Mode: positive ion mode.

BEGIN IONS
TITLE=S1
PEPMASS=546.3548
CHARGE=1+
104.1068 29 C5H14NO+
184.0731 100 C5H15NO4P+
528.3446 7 C28H51NO6P+ (loss of H2O)
546.3549 13 C28H53NO7P+ (precursor)
END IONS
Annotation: Lipid: LPC 20:3 (C28H52NO7P, [M+H]+). Retention 18.4 min.

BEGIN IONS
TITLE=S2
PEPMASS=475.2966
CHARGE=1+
251.0467 6 C12H12O4P+
307.1090 42 C16H20O4P+
363.1714 100 C20H28O4P+
419.2336 8 C24H36O4P+ (loss of C4H8)
END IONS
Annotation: C28H44O4P+; most likely C28H43O4P as [M+H]+. No structure assigned. Confidence 0.99. Retention 18.7 min.
Chance of each structure for C28H43O4P [M+H]+: bis(2,4-ditert-butylphenyl) hydrogen phosphate, CC(C)(C)c1ccc(OP(=O)(O)Oc2ccc(C(C)(C)C)cc2C(C)(C)C)c(C(C)(C)C)c1: 36%; other: 64%

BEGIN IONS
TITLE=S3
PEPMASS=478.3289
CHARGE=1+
125.0000 4 C2H6O4P+
163.0158 7 C5H8O4P+
181.0264 3 C5H10O5P+
184.0736 2 C5H15NO4P+
283.2637 1 C18H35O2+
419.2564 20 C21H40O6P+ (loss of C3H9N)
420.2602 5
478.3299 100 C24H49NO6P+ (precursor)
END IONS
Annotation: Ion formula C24H49NO6P+; adduct and structure open. Likely class: Glycerophospholipids. Confidence 0.99. Retention 19.2 min.

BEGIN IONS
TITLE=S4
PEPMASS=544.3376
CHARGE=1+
104.1068 5 C5H14NO+
146.9818 100 C2H5NaO4P+
184.0732 35
339.2892 67 C21H39O3+
361.2718 5
485.2635 68 C23H43NaO7P+ (loss of C3H9N)
488.2978 7
544.3367 10 C26H52NNaO7P+ (precursor)
END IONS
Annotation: C26H52NNaO7P+; most likely C26H52NO7P as [M+Na]+. No structure assigned. Confidence 0.99. Retention 19.3 min.

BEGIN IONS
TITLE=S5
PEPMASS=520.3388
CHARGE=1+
104.1068 32 C5H14NO+
184.0731 100 C5H15NO4P+
502.3294 8 C26H49NO6P+ (loss of H2O)
520.3395 17 C26H51NO7P+ (precursor)
END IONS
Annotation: [M+H]+ of LPC 18:2, C26H50NO7P (rule-based lipid annotation). Retention 16.6 min.

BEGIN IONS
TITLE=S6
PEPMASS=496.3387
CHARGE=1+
104.1068 43 C5H14NO+
184.0731 100 C5H15NO4P+
478.3294 11 C24H49NO6P+ (loss of H2O)
496.3398 26 C24H51NO7P+ (precursor)
END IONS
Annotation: LPC 16:0, C24H50NO7P, [M+H]+; lysophosphatidylcholine by its class-specific fragments. Branching and the place of the chain on the backbone are not determined. Retention 18.8 min.

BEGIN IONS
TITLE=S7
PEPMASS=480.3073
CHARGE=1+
95.0853 5 C7H11+
121.1011 4 C9H13+
124.9996 5
163.0154 6 C5H8O4P+
184.0730 4
202.1078 5 C9H16NO4+
265.2526 4 C18H33O+
308.2944 11 C20H38NO+
339.2891 100 C21H39O3+
420.2586 10
END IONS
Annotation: Fragments are those of a lysophosphatidylethanolamine. Mass fits LPE 18:1, C23H46NO7P, as [M+H]+. Double-bond position and branching are not determined. Retention 20.2 min.

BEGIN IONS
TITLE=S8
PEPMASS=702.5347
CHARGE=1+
131.0703 5 C6H11O3+
133.0858 100 C6H13O3+
177.1120 25 C8H17O4+
184.0731 12 C9H12O4+•
END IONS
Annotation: C35H76NO12+; most likely C35H72O12 as [M+NH4]+. No structure assigned. Likely class: Organooxygen compounds. Confidence 0.96. Retention 18.9 min.
Chance of each structure for C35H72O12 [M+NH4]+: CCCCCCCCCCCCCOCCOCCOCCOCCOCCOCCOCCOCCOCCOCCOCCO: 23%; CC(C)CCCCCCCCCCOCCOCCOCCOCCOCCOCCOCCOCCOCCOCCOCCO: 11%; other: 66%

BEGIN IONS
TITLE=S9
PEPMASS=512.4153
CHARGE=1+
133.0858 100 C6H13O3+
177.1120 27 C8H17O4+
239.1484 5 C10H23O6+
283.1749 6 C12H27O7+
327.2014 21 C14H31O8+
END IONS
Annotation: C26H58NO8+; most likely C26H54O8 as [M+NH4]+. No structure assigned. Likely class: Organooxygen compounds. Confidence 0.96. Retention 17.9 min.
Chance of each structure for C26H54O8 [M+NH4]+: Dodecylheptaglycol, CCCCCCCCCCCCOCCOCCOCCOCCOCCOCCOCCO: 38%; CCCCCCCCCCC(C)OCCOCCOCCOCCOCCOCCOCCO (in silico): 4%; CCCCCCCC(CCCC)OCCOCCOCCOCCOCCOCCOCCO: 4%; other: 54%

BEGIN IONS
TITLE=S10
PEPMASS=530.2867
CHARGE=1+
91.0539 10 C7H7+
93.0695 9 C7H9+
95.0852 11 C7H11+
103.0388 100 C4H7O3+
105.0697 11 C8H9+
107.0853 7 C8H11+
117.0698 7 C9H9+
119.0854 21 C9H11+
121.1011 9 C9H13+
131.0854 9 C10H11+
133.1012 15 C10H13+
147.1169 8 C11H15+
157.0496 33 C7H9O4+
157.1011 8 C12H13+
161.1323 6 C12H17+
171.1169 9 C13H15+
185.1322 7 C14H17+
203.1793 30 C15H23+
225.1123 8 C12H17O4+
269.2264 17 C20H29+
330.2792 16 C22H36NO+
389.2681 80 C24H37O4+
END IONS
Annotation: C26H45NO8P+; most likely C26H44NO8P as [M+H]+. No structure assigned. Likely class: Glycerophospholipids. Confidence 0.98. Retention 16.8 min.
Chance of each structure for C26H44NO8P [M+H]+: CCCCCC=CCC=CCC=CCC=CCCCC(=O)OCC(COP(=O)(O)OCCN)OC=O (in silico): 7%; CCCCCC=CCC=CCC=CCC=CCCCC(=O)OC(COC=O)COP(=O)(O)OCCN (in silico): 6%; other: 87%

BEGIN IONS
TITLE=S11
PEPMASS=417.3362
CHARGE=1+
95.0852 18 C7H11+
97.0645 86 C6H9O+
109.0645 13 C7H9O+
109.1008 20 C8H13+
119.0854 11 C9H11+
121.1010 17
123.1167 12
125.0593 10 C7H9O2+
135.1167 15 C10H15+
147.1168 13 C11H15+
149.0957 11 C10H13O+
149.1321 10 C11H17+
159.1169 14 C12H15+
173.1319 13 C13H17+
177.1271 100 C12H17O+
215.1423 14 C15H19O+
269.1901 19
271.2053 13 C19H27O+
297.2203 13
381.3149 95 C27H41O+ (loss of 2 H2O)
399.3255 63 C27H43O2+ (loss of H2O)
417.3370 51 C27H45O3+ (precursor)
END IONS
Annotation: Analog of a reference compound (CC(CCCC(C)C1CCC2C3C(O)C=C4CC(=O)CCC4(C)C3CCC12C)C(=O)O); mass difference -13.9793, +H2 -O. 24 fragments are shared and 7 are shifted. Formula C27H44O3, [M+H]+. The formula is firmer than the structure. Retention 15.8 min.

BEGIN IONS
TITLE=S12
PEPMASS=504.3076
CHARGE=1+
93.0695 9 C7H9+
95.0853 18 C7H11+
107.0853 7 C8H11+
109.1010 11 C8H13+
121.1011 8 C9H13+
123.1170 6 C9H15+
133.1012 5 C10H13+
135.1170 5 C10H15+
332.2946 7 C22H38NO+
363.2892 100 C23H39O3+
END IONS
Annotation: Lipid: LPE 20:3 (C25H46NO7P, [M+H]+). Retention 18.0 min.

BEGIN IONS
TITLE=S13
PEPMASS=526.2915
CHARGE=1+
91.0539 5 C7H7+
93.0695 7 C7H9+
95.0852 5 C7H11+
102.0911 21 C5H12NO+
105.0694 5 C8H9+
107.0852 5 C8H11+
117.0694 4 C9H9+
119.0853 8 C9H11+
121.1010 5 C9H13+
124.9997 10
131.0853 6 C10H11+
133.1010 5 C10H13+
145.1013 5 C11H13+
157.1009 5 C12H13+
163.0152 5 C5H8O4P+
181.0260 24 C5H10O5P+
354.2787 6
385.2732 100 C25H37O3+
465.2083 26
467.2558 6 C25H40O6P+ (loss of C2H5NO)
483.2169 5
END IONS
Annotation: lysophosphatidylethanolamine; LPE 22:6; C27H44NO7P; [M+H]+. Retention 16.4 min.

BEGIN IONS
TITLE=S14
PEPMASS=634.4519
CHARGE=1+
121.0647 25 C8H9O+
131.0699 5 C6H11O3+
133.0858 100 C6H13O3+
147.0803 16 C10H11O+
149.0959 9 C10H13O+
165.0908 30 C10H13O2+
177.1121 21 C8H17O4+
184.0729 10 C9H12O4+•
191.1065 4 C12H15O2+
209.1168 11 C12H17O3+
247.2053 65 C17H27O+
273.2206 6 C19H29O+
289.2542 4 C20H33O+
291.2317 88 C19H31O2+
END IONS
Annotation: [M+NH4]+ of C33H60O10: Nonoxynol-9, CCCCCCCCCc1ccc(OCCOCCOCCOCCOCCOCCOCCOCCOCCO)cc1, or an isomer much like it. Likely class: Phenol ethers. Confidence 0.96. Retention 15.7 min.
Chance of each structure for C33H60O10 [M+NH4]+: Nonoxynol-9, CCCCCCCCCc1ccc(OCCOCCOCCOCCOCCOCCOCCOCCOCCO)cc1: 46%; CCC(C)CCC(CC)c1ccc(OCCOCCOCCOCCOCCOCCOCCOCCOCCO)cc1: 7%; CCC(C)CC(C)(CC)c1ccc(OCCOCCOCCOCCOCCOCCOCCOCCOCCO)cc1: 6%; CCCCCCC(C)(C)c1ccc(OCCOCCOCCOCCOCCOCCOCCOCCOCCO)cc1: 5%; other: 36%

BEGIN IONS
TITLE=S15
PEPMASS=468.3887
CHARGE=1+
133.0859 100
177.1120 20
184.0724 5
195.1226 4 C8H19O5+
239.1485 6 C10H23O6+
283.1750 12 C12H27O7+
END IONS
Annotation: C24H54NO7+; most likely C24H50O7 as [M+NH4]+. No structure assigned. Confidence 0.94. Retention 18.2 min.
Chance of each structure for C24H50O7 [M+NH4]+: Hexaethylene glycol monododecyl ether, CCCCCCCCCCCCOCCOCCOCCOCCOCCOCCO: 30%; CCCCCCCCCCC(C)OCCOCCOCCOCCOCCOCCO (in silico): 7%; CC(C)CC(C)CC(CC(C)C)OCCOCCOCCOCCOCCOCCO: 7%; other: 56%

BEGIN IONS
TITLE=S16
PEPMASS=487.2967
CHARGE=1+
319.1091 18 C17H20O4P+
375.1719 100 C21H28O4P+
431.2339 15 C25H36O4P+ (loss of C4H8)
END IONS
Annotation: C29H44O4P+; most likely C29H43O4P as [M+H]+. No structure assigned. Likely class: Organic phosphoric acids and derivatives. Confidence 0.93. Retention 15.3 min.
Chance of each structure for C29H43O4P [M+H]+: CC(C)(C)c1cc2c(c(C(C)(C)C)c1)OP(=O)(O)Oc1c(cc(C(C)(C)C)cc1C(C)(C)C)C2: 33%; CC(C)(C)c1ccc2c(C(C)(C)C)c1Cc1c(C(C)(C)C)ccc(c1C(C)(C)C)OP(=O)(O)O2: 4%; COP1(=O)Oc2c(cc(C(C)(C)C)cc2C(C)(C)C)-c2cc(C(C)(C)C)cc(C(C)(C)C)c2O1: 4%; CC(C)(C)c1cc2c(c(C(C)(C)C)c1)Cc1c(cc(C(C)(C)C)cc1C(C)(C)C)OP(=O)(O)O2: 4%; other: 55%

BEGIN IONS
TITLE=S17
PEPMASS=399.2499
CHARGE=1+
98.9839 9 H4O4P+
101.0958 15 C6H13O+ (piece *CCOCCCC)
124.9999 6 C2H6O4P+
143.0103 21 C2H8O5P+
199.0729 100 C6H16O5P+
243.0993 4 C8H20O6P+
299.1614 22 C12H28O6P+ (piece *OP(=O)(OCCOCCCC)OCCOCCCC)
END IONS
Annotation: [M+H]+ of Tri(butoxyethyl)phosphate (C18H39O7P); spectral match. CCCCOCCOP(=O)(OCCOCCCC)OCCOCCCC. Retention 14.4 min.

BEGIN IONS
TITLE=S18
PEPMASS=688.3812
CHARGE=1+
95.0854 5 C7H11+
135.0804 43 C9H11O+
163.0753 29 C10H11O2+
184.0732 67 C5H15NO4P+
237.1121 5 C13H17O4+
250.1059 5 C13H16NO4+
267.2671 5 C18H35O+
341.3046 16 C21H41O3+
478.3297 4
497.3235 5
503.3730 100 C31H51O5+
505.3507 12 C30H49O6+
547.3630 4 C32H51O7+
595.2993 4
629.3419 7 C32H54O10P+ (loss of C2H5NO)
END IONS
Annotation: C34H59NO11P+; most likely C34H58NO11P as [M+H]+. No structure assigned. Likely class: Glycerophospholipids. Confidence 0.94. Retention 20.0 min.

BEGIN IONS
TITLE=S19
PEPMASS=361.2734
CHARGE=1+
91.0538 23 C7H7+
93.0695 22 C7H9+
95.0852 29 C7H11+
105.0697 18 C8H9+
107.0853 20 C8H11+
109.1009 14 C8H13+
117.0697 13 C9H9+
119.0854 35 C9H11+
121.1010 19 C9H13+
129.0545 35 C6H9O3+
131.0853 14 C10H11+
133.1012 26 C10H13+
135.1166 11 C10H15+
145.1009 9 C11H13+
147.1167 14 C11H15+
157.1009 11 C12H13+
161.1322 11 C12H17+
171.1169 13 C13H15+
203.1793 28 C15H23+
269.2264 20 C20H29+ (loss of C3H8O3)
287.2372 10 C20H31O+ (loss of C3H6O2)
361.2733 100 C23H37O3+ (precursor)
END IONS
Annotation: Ion formula C23H37O3+; adduct and structure open. Confidence 1.00. Retention 15.9 min.

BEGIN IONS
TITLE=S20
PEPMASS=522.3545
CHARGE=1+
104.1068 30 C5H14NO+
184.0731 100 C5H15NO4P+
504.3453 9 C26H51NO6P+ (loss of H2O)
522.3556 17 C26H53NO7P+ (precursor)
END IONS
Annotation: Level 3: LPC 18:1 | C26H52NO7P | [M+H]+. Retention 19.9 min.

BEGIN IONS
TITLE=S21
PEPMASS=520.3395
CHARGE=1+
104.1068 29 C5H14NO+
184.0731 100 C5H15NO4P+
502.3293 8 C26H49NO6P+ (loss of H2O)
520.3393 14 C26H51NO7P+ (precursor)
END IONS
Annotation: Fragments are those of a lysophosphatidylcholine. Mass fits LPC 18:2, C26H50NO7P, as [M+H]+. The chain is known only by its carbons and double bonds. Retention 17.7 min.

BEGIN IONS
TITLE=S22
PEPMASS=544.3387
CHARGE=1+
104.1068 29 C5H14NO+
184.0731 100 C5H15NO4P+
526.3292 7 C28H49NO6P+ (loss of H2O)
544.3400 11 C28H51NO7P+ (precursor)
END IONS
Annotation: Level 3: LPC 20:4 | C28H50NO7P | [M+H]+. Retention 16.5 min.

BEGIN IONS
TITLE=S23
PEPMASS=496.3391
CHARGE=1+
104.1068 45 C5H14NO+
184.0731 100 C5H15NO4P+
478.3294 11 C24H49NO6P+ (loss of H2O)
496.3398 27 C24H51NO7P+ (precursor)
END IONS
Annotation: LPC 16:0, C24H50NO7P, [M+H]+; lysophosphatidylcholine by its class-specific fragments. Retention 19.8 min.

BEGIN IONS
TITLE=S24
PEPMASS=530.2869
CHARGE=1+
91.0538 12 C7H7+
95.0852 13 C7H11+
103.0388 100 C4H7O3+
105.0693 9 C8H9+
107.0860 7 C8H11+
109.1006 8 C8H13+
119.0856 19 C9H11+
121.1015 7 C9H13+
131.0857 6 C10H11+
133.1015 11 C10H13+
147.1169 7 C11H15+
157.0492 30 C7H9O4+
157.1005 6 C12H13+
171.1178 8 C13H15+
175.1477 6 C13H19+
185.1324 6 C14H17+
203.1791 26 C15H23+
225.1117 8 C12H17O4+
269.2255 13 C20H29+
330.2785 9 C22H36NO+
389.2682 75 C24H37O4+
471.2448 7
END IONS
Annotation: Ion formula C26H45NO8P+; adduct and structure open. Likely class: Glycerophospholipids. Confidence 0.98. Retention 18.0 min.

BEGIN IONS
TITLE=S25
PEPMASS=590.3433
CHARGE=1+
95.0851 11 C7H11+
109.0644 12 C7H9O+
109.1008 6 C8H13+
119.0487 6 C8H7O+
123.1162 7 C9H15+
137.0596 100 C8H9O2+
180.1022 9 C10H14NO2+
184.0733 41 C5H15NO4P+
193.0854 4 C11H13O3+
211.0956 5 C11H15O4+
239.2355 7 C16H31O+
274.0217 4
313.2736 13 C19H37O3+
367.2835 8 C22H39O4+
449.3244 37 C27H45O5+
507.9046 4
END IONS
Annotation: Ion formula C29H53NO9P+; adduct and structure open. Confidence 0.98. Retention 19.6 min.

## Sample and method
Organism or sample type: Papio anubis
Mass spectrometer: LTQ Orbitrap Velos (Thermo Scientific)
Material: fetal cardiac tissue
Study: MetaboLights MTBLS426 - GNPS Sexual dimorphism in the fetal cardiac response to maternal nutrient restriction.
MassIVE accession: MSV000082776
